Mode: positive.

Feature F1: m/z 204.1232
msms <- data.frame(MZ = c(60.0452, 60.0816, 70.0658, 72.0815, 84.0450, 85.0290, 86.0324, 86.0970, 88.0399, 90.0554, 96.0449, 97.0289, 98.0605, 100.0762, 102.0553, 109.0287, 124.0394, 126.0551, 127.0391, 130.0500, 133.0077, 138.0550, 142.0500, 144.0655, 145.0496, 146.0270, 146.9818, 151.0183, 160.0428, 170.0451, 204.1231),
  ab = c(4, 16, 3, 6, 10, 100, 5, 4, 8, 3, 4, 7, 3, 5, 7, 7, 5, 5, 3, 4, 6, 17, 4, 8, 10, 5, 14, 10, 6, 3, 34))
The ion is C9H18NO4+. (p = 1.00). Retention time: 18 s.
Peak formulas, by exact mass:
m/z 204.1231 precursor
m/z 145.0496 C6H9O4+ (C3H9N lost)
m/z 144.0655 C6H10NO3+ (C3H8O lost)
m/z 142.0500 C6H8NO3+ (C3H10O lost)
m/z 138.0550 C7H8NO2+ (C2H10O2 lost)
m/z 130.0500 C5H8NO3+ (C4H10O lost)
m/z 126.0551 C6H8NO2+ (C3H10O2 lost)
m/z 124.0394 C6H6NO2+ (C3H12O2 lost)
m/z 109.0287 C6H5O2+ (C3H13NO2 lost)
m/z 102.0553 C4H8NO2+
m/z 100.0762 C5H10NO+
m/z 97.0289 C5H5O2+
m/z 96.0449 C5H6NO+
m/z 88.0399 C3H6NO2+
m/z 86.0970 C5H12N+
m/z 85.0290 C4H5O2+
m/z 84.0450 C4H6NO+
m/z 72.0815 C4H10N+
m/z 60.0816 C3H10N+
m/z 60.0452 C2H6NO+

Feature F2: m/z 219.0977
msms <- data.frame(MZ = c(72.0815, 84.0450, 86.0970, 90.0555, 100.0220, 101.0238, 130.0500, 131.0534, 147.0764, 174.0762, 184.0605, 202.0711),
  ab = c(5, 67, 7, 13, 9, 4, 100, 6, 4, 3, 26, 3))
Likely formula C8H14N2O5 ([M+H]+, ion C8H15N2O5+). (p = 0.96). Retention time: 19 s.
Peak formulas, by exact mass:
m/z 184.0605 C8H10NO4+ (H2O + NH3 lost)
m/z 130.0500 C5H8NO3+ (C3H7NO2 lost)
m/z 90.0555 C3H8NO2+
m/z 86.0970 C5H12N+
m/z 84.0450 C4H6NO+
m/z 72.0815 C4H10N+
Structure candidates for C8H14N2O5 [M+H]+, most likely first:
N-lactoylglutamine, CC(O)C(=O)NC(CCC(N)=O)C(=O)O 0.49
none of these 0.51

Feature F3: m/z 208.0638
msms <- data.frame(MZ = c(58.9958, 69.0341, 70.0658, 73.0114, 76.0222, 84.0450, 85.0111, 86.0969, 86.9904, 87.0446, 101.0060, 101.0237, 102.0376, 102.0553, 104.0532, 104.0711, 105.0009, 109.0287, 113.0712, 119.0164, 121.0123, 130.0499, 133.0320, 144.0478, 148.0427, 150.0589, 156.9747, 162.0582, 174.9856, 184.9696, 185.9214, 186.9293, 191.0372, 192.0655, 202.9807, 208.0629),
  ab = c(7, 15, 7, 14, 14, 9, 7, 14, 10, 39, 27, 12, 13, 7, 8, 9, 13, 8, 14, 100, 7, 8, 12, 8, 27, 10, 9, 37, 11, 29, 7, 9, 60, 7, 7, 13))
Likely formula C7H13NO4S ([M+H]+, ion C7H14NO4S+). Class: Carboxylic acids and derivatives. (p = 0.95). Retention time: 21 s.
Peak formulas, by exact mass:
m/z 208.0629 precursor
m/z 191.0372 C7H11O4S+ (NH3 lost)
m/z 162.0582 C6H12NO2S+ (CH2O2 lost)
m/z 150.0589 C5H12NO2S+ (C2H2O2 lost)
m/z 148.0427 C5H10NO2S+ (C2H4O2 lost)
m/z 144.0478 C6H10NOS+ (CH2O2 + H2O lost)
m/z 133.0320 C5H9O2S+ (C2H5NO2 lost)
m/z 130.0499 C5H8NO3+ (C2H6OS lost)
m/z 119.0164 C4H7O2S+ (C3H7NO2 lost)
m/z 109.0287 C6H5O2+ (CH9NO2S lost)
m/z 105.0009 C3H5O2S+
m/z 104.0711 C4H10NO2+
m/z 104.0532 C4H10NS+
m/z 102.0553 C4H8NO2+
m/z 102.0376 C4H8NS+
m/z 101.0237 C4H5O3+
m/z 101.0060 C4H5OS+
m/z 87.0446 C4H7O2+
m/z 86.9904 C3H3OS+
m/z 86.0969 C5H12N+
m/z 85.0111 C4H5S+
m/z 84.0450 C4H6NO+
m/z 76.0222 C2H6NS+
m/z 73.0114 C3H5S+
m/z 70.0658 C4H8N+
m/z 69.0341 C4H5O+
m/z 58.9958 C2H3S+
Structure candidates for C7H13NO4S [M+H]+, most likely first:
Isobuteine, CC(CSCC(N)C(=O)O)C(=O)O 0.08
3-(2-amino-2-carboxyethyl)sulfanylbutanoic acid, CC(CC(=O)O)SCC(N)C(=O)O 0.07
none of these 0.85

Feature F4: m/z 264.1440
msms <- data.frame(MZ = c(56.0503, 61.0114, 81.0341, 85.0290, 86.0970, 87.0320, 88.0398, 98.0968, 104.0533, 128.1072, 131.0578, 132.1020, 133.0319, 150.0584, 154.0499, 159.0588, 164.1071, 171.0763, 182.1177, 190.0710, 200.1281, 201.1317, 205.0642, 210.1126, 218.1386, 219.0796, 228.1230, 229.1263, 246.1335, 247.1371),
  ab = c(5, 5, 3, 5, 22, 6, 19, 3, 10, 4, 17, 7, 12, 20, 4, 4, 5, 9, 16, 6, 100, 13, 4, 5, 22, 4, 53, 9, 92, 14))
Likely formula C11H21NO6 ([M+H]+, ion C11H22NO6+). (p = 0.97). Retention time: 23 s.
Peak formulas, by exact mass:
m/z 246.1335 C11H20NO5+ (H2O lost)
m/z 228.1230 C11H18NO4+ (2 H2O lost)
m/z 218.1386 C10H20NO4+ (CH2O2 lost)
m/z 210.1126 C11H16NO3+ (3 H2O lost)
m/z 200.1281 C10H18NO3+ (CH2O2 + H2O lost)
m/z 190.0710 C7H12NO5+ (C4H10O lost)
m/z 182.1177 C10H16NO2+ (CH6O4 lost)
m/z 164.1071 C10H14NO+
m/z 132.1020 C6H14NO2+
m/z 128.1072 C7H14NO+
m/z 88.0398 C3H6NO2+
m/z 86.0970 C5H12N+
m/z 85.0290 C4H5O2+
m/z 56.0503 C3H6N+
Structure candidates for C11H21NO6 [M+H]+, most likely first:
CC(C)CC(NCC(=O)C(O)C(O)CO)C(=O)O 0.19
CC(C)CC(NCC1(O)OCC(O)C1O)C(=O)O (in silico) 0.06
none of these 0.75

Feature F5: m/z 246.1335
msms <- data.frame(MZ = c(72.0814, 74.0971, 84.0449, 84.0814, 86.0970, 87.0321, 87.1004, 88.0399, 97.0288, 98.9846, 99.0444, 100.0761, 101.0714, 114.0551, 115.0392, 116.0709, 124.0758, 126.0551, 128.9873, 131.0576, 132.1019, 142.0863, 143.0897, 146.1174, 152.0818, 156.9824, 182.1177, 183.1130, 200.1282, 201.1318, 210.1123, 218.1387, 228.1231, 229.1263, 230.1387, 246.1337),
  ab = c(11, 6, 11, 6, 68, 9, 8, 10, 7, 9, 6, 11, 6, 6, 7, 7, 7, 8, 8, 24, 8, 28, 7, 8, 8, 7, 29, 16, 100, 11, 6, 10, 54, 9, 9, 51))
The ion is C11H20NO5+. Class: Carboxylic acids and derivatives. (p = 0.99). Retention time: 24 s.
Peak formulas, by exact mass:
m/z 246.1337 precursor
m/z 228.1231 C11H18NO4+ (H2O lost)
m/z 218.1387 C10H20NO4+ (CO lost)
m/z 210.1123 C11H16NO3+ (2 H2O lost)
m/z 200.1282 C10H18NO3+ (CH2O2 lost)
m/z 182.1177 C10H16NO2+ (CH2O2 + H2O lost)
m/z 146.1174 C7H16NO2+
m/z 142.0863 C7H12NO2+
m/z 132.1019 C6H14NO2+
m/z 126.0551 C6H8NO2+
m/z 124.0758 C7H10NO+
m/z 116.0709 C5H10NO2+
m/z 115.0392 C5H7O3+
m/z 114.0551 C5H8NO2+
m/z 100.0761 C5H10NO+
m/z 99.0444 C5H7O2+
m/z 97.0288 C5H5O2+
m/z 88.0399 C3H6NO2+
m/z 86.0970 C5H12N+
m/z 84.0814 C5H10N+
m/z 84.0449 C4H6NO+
m/z 74.0971 C4H12N+
m/z 72.0814 C4H10N+

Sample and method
Organism or sample type: Homo sapiens
MS platform: Q Exactive
Study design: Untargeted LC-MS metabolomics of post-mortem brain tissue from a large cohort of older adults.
Material: brain tissue
Study: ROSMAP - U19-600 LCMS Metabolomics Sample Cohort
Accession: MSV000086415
